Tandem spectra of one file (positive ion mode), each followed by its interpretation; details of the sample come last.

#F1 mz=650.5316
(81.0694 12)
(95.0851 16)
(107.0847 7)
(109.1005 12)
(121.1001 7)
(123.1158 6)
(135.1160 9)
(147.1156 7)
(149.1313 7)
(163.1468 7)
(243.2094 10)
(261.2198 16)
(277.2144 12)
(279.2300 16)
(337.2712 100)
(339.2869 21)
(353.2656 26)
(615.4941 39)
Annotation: Likely formula C39H68O6 ([M+NH4]+, ion C39H72NO6+). Class: Glycerolipids. Retention 10.4 min. CE 27.
Peaks:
- 615.4941 C39H67O5+ (H2O + NH3 lost)
- 353.2656 C21H37O4+
- 339.2869 C21H39O3+
- 337.2712 C21H37O3+
- 279.2300 C18H31O2+
- 277.2144 C18H29O2+
- 261.2198 C18H29O+
- 243.2094 C18H27+
- 163.1468 C12H19+
- 149.1313 C11H17+
- 147.1156 C11H15+
- 135.1160 C10H15+
- 123.1158 C9H15+
- 121.1001 C9H13+
- 109.1005 C8H13+
- 107.0847 C8H11+
- 95.0851 C7H11+
- 81.0694 C6H9+

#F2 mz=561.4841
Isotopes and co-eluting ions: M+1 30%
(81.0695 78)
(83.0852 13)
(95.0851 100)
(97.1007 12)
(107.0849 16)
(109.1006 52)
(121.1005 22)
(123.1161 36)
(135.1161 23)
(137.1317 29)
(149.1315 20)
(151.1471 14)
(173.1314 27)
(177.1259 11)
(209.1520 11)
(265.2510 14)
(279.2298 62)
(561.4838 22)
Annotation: Ion formula C36H65O4+; adduct and structure open. Class: Fatty Acyls. Retention 10.4 min. CE 27.
Peaks:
- 561.4838 precursor
- 279.2298 C18H31O2+
- 265.2510 C18H33O+
- 209.1520 C13H21O2+
- 177.1259 C12H17O+
- 173.1314 C13H17+
- 151.1471 C11H19+
- 149.1315 C11H17+
- 137.1317 C10H17+
- 135.1161 C10H15+
- 123.1161 C9H15+
- 121.1005 C9H13+
- 109.1006 C8H13+
- 107.0849 C8H11+
- 97.1007 C7H13+
- 95.0851 C7H11+
- 83.0852 C6H11+
- 81.0695 C6H9+

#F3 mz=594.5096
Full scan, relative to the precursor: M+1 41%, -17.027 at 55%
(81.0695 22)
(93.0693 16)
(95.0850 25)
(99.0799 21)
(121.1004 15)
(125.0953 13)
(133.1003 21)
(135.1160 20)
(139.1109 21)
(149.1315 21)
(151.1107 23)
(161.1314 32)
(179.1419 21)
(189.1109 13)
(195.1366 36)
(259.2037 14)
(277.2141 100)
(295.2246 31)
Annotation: Likely formula C36H64O5 ([M+NH4]+, ion C36H68NO5+). Retention 10.5 min. CE 27.
Peaks:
- 295.2246 C18H31O3+
- 277.2141 C18H29O2+
- 259.2037 C18H27O+
- 195.1366 C12H19O2+
- 189.1109 C9H17O4+
- 179.1419 C12H19O+
- 161.1314 C12H17+
- 151.1107 C10H15O+
- 149.1315 C11H17+
- 139.1109 C9H15O+
- 135.1160 C10H15+
- 133.1003 C10H13+
- 125.0953 C8H13O+
- 121.1004 C9H13+
- 99.0799 C6H11O+
- 95.0850 C7H11+
- 93.0693 C7H9+
- 81.0695 C6H9+

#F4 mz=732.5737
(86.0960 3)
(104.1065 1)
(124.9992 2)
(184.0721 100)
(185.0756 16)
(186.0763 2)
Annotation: Not annotated. Retention 10.5 min. CE 27.

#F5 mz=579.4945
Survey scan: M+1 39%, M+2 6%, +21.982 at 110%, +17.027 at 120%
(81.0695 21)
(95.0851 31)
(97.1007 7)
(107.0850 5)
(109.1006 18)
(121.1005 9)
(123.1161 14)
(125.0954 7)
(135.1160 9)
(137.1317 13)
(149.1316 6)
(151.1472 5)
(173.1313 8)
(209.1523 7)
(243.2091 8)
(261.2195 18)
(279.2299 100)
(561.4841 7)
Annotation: Likely formula C36H66O5 ([M+H]+, ion C36H67O5+). Class: Fatty Acyls. Retention 10.4 min. CE 27.
Peaks:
- 561.4841 C36H65O4+ (H2O lost)
- 279.2299 C18H31O2+
- 261.2195 C18H29O+
- 243.2091 C18H27+
- 209.1523 C13H21O2+
- 173.1313 C13H17+
- 151.1472 C11H19+
- 149.1316 C11H17+
- 137.1317 C10H17+
- 135.1160 C10H15+
- 125.0954 C8H13O+
- 123.1161 C9H15+
- 121.1005 C9H13+
- 109.1006 C8H13+
- 107.0850 C8H11+
- 97.1007 C7H13+
- 95.0851 C7H11+
- 81.0695 C6H9+
Chance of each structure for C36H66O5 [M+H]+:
- CCCCCCC(O)CC=CCCCCCCCC(=O)OC(CC=CCCCCCCCC(=O)O)CCCCCC, p=0.14
- CCCCCCC(CCCCCCCCCCC(=O)O)OC(=O)CCCCCCCC=CCC1OC1CCCCC (in silico), p=0.07
- CCCCCC=CCC(CCCCCCCCC(=O)O)OC(CC=CCCCCC)CCCCCCCCC(=O)O, p=0.05
- CCCCCC=CCCC(CCCCCCCC(=O)O)OC(CCC=CCCCCC)CCCCCCCC(=O)O, p=0.03
- not listed, p=0.71

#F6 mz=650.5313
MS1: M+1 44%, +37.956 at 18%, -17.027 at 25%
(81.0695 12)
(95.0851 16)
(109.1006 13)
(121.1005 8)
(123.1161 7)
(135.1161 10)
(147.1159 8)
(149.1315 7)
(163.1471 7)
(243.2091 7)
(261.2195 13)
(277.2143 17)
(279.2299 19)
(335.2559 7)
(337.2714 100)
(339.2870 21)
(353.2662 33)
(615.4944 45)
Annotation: Likely formula C39H68O6 ([M+NH4]+, ion C39H72NO6+). Class: Glycerolipids. Retention 10.3 min. CE 27.
Peaks:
- 615.4944 C39H67O5+ (H2O + NH3 lost)
- 353.2662 C21H37O4+
- 339.2870 C21H39O3+
- 337.2714 C21H37O3+
- 335.2559 C21H35O3+
- 279.2299 C18H31O2+
- 277.2143 C18H29O2+
- 261.2195 C18H29O+
- 243.2091 C18H27+
- 163.1471 C12H19+
- 149.1315 C11H17+
- 147.1159 C11H15+
- 135.1161 C10H15+
- 123.1161 C9H15+
- 121.1005 C9H13+
- 109.1006 C8H13+
- 95.0851 C7H11+
- 81.0695 C6H9+

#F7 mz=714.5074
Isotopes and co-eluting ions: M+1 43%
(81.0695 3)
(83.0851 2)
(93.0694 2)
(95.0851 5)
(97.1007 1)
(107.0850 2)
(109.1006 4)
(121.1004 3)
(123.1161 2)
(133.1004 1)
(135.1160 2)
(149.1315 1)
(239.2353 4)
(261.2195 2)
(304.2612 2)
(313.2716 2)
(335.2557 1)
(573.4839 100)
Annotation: Lipid: PE 34:3 (C39H72NO8P, [M+H]+). Retention 10.5 min. CE 27.
Peaks:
- 573.4839 C37H65O4+
- 95.0851 C7H11+

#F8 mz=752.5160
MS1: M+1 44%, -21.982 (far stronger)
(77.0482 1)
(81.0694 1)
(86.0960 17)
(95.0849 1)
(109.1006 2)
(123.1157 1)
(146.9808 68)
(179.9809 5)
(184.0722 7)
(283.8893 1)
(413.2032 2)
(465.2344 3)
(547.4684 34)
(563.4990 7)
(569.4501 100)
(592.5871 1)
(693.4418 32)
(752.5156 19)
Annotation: Likely formula C40H76NO8P ([M+Na]+, ion C40H76NNaO8P+). Class: Glycerophospholipids. Retention 10.4 min. CE 27.
Peaks:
- 752.5156 precursor
- 693.4418 C37H67NaO8P+ (C3H9N lost)
- 179.9809 C5H4NNaO3P+
- 146.9808 C2H5NaO4P+
- 86.0960 C5H12N+

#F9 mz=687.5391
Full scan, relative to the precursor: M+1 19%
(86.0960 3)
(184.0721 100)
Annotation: Likely formula C38H75N2O6P ([M+H]+, ion C38H76N2O6P+). Class: Sphingolipids. Retention 10.4 min. CE 27.
Peaks:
- 184.0721 C5H15NO4P+

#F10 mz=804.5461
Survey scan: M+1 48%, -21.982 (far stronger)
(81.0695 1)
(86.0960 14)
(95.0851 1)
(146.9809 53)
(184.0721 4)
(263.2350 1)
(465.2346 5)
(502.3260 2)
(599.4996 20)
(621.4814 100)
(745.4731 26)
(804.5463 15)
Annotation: Likely formula C44H80NO8P ([M+Na]+, ion C44H80NNaO8P+). Class: Glycerophospholipids. Retention 10.4 min. CE 27.
Peaks:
- 804.5463 precursor
- 745.4731 C41H71NaO8P+ (C3H9N lost)
- 146.9809 C2H5NaO4P+
- 86.0960 C5H12N+

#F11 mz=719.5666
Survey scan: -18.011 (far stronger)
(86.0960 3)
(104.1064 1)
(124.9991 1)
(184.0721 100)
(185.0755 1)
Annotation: Ion formula C39H80N2O7P+; adduct and structure open. Another ion of the same compound would help confirm this. Retention 10.5 min. CE 27.
Peaks:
- 184.0721 C5H15NO4P+

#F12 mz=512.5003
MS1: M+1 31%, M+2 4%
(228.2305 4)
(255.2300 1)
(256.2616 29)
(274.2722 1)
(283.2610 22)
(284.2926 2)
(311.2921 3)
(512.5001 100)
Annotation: Ion formula C32H66NO3+; adduct and structure open. Retention 10.4 min. CE 27.
Peaks:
- 512.5001 precursor
- 311.2921 C20H39O2+
- 284.2926 C18H38NO+
- 283.2610 C18H35O2+
- 256.2616 C16H34NO+
- 255.2300 C16H31O2+
- 228.2305 C14H30NO+

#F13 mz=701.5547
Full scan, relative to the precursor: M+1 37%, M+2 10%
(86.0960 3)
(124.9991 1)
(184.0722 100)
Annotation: Likely formula C39H77N2O6P ([M+H]+, ion C39H78N2O6P+). Class: Sphingolipids. Retention 10.4 min. CE 27.
Peaks:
- 184.0722 C5H15NO4P+

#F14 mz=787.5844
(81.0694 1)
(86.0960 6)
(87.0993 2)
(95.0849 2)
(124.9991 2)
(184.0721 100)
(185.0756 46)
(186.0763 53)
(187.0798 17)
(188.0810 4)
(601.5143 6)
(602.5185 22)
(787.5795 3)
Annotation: No confident match or formula. Retention 10.5 min. CE 27.

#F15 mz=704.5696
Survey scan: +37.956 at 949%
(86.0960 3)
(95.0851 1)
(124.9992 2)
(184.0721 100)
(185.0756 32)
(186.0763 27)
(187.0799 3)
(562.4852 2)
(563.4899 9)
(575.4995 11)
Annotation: Unassigned. Retention 10.5 min. CE 27.

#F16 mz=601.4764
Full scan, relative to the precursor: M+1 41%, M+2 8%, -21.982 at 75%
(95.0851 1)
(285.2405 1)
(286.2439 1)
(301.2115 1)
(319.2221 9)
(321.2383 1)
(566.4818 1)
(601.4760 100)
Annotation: Unassigned. Retention 10.3 min. CE 27.

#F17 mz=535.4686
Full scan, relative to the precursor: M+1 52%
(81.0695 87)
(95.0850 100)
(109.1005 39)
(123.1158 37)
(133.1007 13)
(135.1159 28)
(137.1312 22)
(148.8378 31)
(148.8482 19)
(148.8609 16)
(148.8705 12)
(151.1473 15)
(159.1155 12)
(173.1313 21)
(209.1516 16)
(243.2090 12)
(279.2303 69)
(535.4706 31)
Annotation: Ion formula C34H63O4+; adduct and structure open. Retention 10.4 min. CE 27.
Peaks:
- 535.4706 precursor
- 279.2303 C18H31O2+
- 243.2090 C18H27+
- 209.1516 C13H21O2+
- 173.1313 C13H17+
- 159.1155 C12H15+
- 151.1473 C11H19+
- 137.1312 C10H17+
- 135.1159 C10H15+
- 133.1007 C10H13+
- 123.1158 C9H15+
- 109.1005 C8H13+
- 95.0850 C7H11+
- 81.0695 C6H9+

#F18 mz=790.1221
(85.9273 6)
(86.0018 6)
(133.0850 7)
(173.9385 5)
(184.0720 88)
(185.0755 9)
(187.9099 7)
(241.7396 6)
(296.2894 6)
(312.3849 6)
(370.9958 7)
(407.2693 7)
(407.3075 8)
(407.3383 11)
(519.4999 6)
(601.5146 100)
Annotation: No annotation. Retention 10.5 min. CE 27.

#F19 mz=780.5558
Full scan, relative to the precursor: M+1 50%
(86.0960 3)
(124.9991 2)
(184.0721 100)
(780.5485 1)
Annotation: Likely formula C44H78NO8P ([M+H]+, ion C44H79NO8P+). Class: Glycerophospholipids. Retention 10.5 min. CE 27.
Peaks:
- 780.5485 precursor
- 184.0721 C5H15NO4P+

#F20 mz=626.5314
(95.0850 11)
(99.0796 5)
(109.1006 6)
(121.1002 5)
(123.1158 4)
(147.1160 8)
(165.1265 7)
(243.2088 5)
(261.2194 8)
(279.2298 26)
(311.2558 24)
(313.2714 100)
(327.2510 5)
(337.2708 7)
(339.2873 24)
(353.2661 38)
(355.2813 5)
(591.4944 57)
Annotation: Ion formula probably C37H72NO6+. Retention 10.5 min. CE 27.
Peaks:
- 591.4944 C37H67O5+ (H2O + NH3 lost)
- 355.2813 C21H39O4+
- 353.2661 C21H37O4+
- 339.2873 C21H39O3+
- 337.2708 C21H37O3+
- 327.2510 C19H35O4+
- 313.2714 C19H37O3+
- 311.2558 C19H35O3+
- 279.2298 C18H31O2+
- 261.2194 C18H29O+
- 243.2088 C18H27+
- 165.1265 C11H17O+
- 147.1160 C11H15+
- 123.1158 C9H15+
- 121.1002 C9H13+
- 109.1006 C8H13+
- 99.0796 C6H11O+
- 95.0850 C7H11+

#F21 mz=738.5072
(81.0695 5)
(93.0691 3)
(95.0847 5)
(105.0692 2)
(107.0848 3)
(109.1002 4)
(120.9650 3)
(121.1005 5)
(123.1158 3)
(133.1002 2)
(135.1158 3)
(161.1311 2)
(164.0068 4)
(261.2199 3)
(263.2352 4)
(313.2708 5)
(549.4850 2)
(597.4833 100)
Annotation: phosphatidylethanolamine; PE 36:5; C41H72NO8P; [M+H]+. Sum composition; the individual chains are not resolved. Retention 10.5 min. CE 27.
Peaks:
- 597.4833 C39H65O4+
- 313.2708 C19H37O3+
- 121.1005 C9H13+
- 109.1002 C8H13+
- 95.0847 C7H11+
- 81.0695 C6H9+

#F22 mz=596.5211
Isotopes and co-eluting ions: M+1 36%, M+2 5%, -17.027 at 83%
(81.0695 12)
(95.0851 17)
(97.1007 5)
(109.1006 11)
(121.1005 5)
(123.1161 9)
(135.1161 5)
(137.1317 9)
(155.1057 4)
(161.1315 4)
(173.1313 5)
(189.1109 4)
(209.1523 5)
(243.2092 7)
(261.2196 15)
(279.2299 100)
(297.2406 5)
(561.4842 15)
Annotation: Likely formula C36H66O5 ([M+NH4]+, ion C36H70NO5+). Class: Fatty Acyls. Retention 10.4 min. CE 27.
Peaks:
- 561.4842 C36H65O4+ (H2O + NH3 lost)
- 297.2406 C18H33O3+
- 279.2299 C18H31O2+
- 261.2196 C18H29O+
- 243.2092 C18H27+
- 209.1523 C13H21O2+
- 189.1109 C9H17O4+
- 173.1313 C13H17+
- 161.1315 C12H17+
- 155.1057 C9H15O2+
- 137.1317 C10H17+
- 135.1161 C10H15+
- 123.1161 C9H15+
- 121.1005 C9H13+
- 109.1006 C8H13+
- 97.1007 C7H13+
- 95.0851 C7H11+
- 81.0695 C6H9+
Chance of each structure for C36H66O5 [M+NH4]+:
- CCCCCCC(O)CC=CCCCCCCCC(=O)OC(CC=CCCCCCCCC(=O)O)CCCCCC, p=0.08
- CCCCCCC(O)CC=CCCCCCCCC(=O)OC(=O)CCCCCCCC=CCC(O)CCCCCC, p=0.03
- not listed, p=0.89

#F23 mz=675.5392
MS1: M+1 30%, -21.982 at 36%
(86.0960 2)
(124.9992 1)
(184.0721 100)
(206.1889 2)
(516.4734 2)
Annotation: Likely formula C37H75N2O6P ([M+H]+, ion C37H76N2O6P+). Retention 10.4 min. CE 27.
Peaks:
- 184.0721 C5H15NO4P+

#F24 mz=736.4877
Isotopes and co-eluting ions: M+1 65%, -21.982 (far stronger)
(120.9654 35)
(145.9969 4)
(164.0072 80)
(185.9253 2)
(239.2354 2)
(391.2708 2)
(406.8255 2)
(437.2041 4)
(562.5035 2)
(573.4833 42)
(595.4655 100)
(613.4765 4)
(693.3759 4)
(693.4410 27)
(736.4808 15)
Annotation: Likely formula C39H72NO8P ([M+Na]+, ion C39H72NNaO8P+). Class: Glycerophospholipids. Retention 10.5 min. CE 27.
Peaks:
- 736.4808 precursor
- 693.4410 C37H67NaO8P+ (C2H5N lost)
- 595.4655 C37H64NaO4+
- 437.2041 C21H35NaO6P+
- 164.0072 C2H8NNaO4P+

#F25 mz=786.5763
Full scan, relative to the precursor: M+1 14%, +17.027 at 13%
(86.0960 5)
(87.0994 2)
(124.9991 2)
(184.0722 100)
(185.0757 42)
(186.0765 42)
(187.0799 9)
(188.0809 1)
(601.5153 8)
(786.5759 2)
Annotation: Unassigned. Retention 10.4 min. CE 27.

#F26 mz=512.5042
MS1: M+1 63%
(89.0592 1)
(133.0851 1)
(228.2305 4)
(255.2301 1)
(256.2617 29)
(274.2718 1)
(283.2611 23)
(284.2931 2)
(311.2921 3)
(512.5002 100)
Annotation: Ion formula C32H66NO3+; adduct and structure open. Retention 10.5 min. CE 27.
Peaks:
- 512.5002 precursor
- 311.2921 C20H39O2+
- 284.2931 C18H38NO+
- 283.2611 C18H35O2+
- 256.2617 C16H34NO+
- 255.2301 C16H31O2+
- 228.2305 C14H30NO+

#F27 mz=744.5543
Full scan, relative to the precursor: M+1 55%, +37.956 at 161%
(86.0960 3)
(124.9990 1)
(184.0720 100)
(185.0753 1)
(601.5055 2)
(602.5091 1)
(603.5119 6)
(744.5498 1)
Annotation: Ion formula C41H79NO8P+; adduct and structure open. Class: Glycerophospholipids. Retention 10.5 min. CE 27.
Peaks:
- 744.5498 precursor
- 184.0720 C5H15NO4P+

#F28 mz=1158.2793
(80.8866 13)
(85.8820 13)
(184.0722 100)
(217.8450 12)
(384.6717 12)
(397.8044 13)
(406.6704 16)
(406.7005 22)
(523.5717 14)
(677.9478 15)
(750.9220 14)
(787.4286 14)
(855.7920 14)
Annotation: Unknown. Retention 10.5 min. CE 27.

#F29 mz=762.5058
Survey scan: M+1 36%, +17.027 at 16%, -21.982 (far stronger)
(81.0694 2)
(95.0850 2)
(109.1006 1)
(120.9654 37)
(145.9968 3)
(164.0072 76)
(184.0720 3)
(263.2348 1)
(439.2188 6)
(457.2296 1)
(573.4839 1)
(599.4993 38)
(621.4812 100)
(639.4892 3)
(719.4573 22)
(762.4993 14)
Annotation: Likely formula C41H74NO8P ([M+Na]+, ion C41H74NNaO8P+). Class: Glycerophospholipids. Retention 10.5 min. CE 27.
Peaks:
- 762.4993 precursor
- 719.4573 C39H69NaO8P+ (C2H5N lost)
- 621.4812 C39H66NaO4+
- 164.0072 C2H8NNaO4P+

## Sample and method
Organism: Helicoverpa armigera
Acquired on: Thermo Fusion Tribrid Orbitrap
Time: late response (48 h)
Method: positive mode
Treatment: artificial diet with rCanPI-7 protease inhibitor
Material: whole larvae
Medium: artificial diet
Sample: sample source: Late
Title: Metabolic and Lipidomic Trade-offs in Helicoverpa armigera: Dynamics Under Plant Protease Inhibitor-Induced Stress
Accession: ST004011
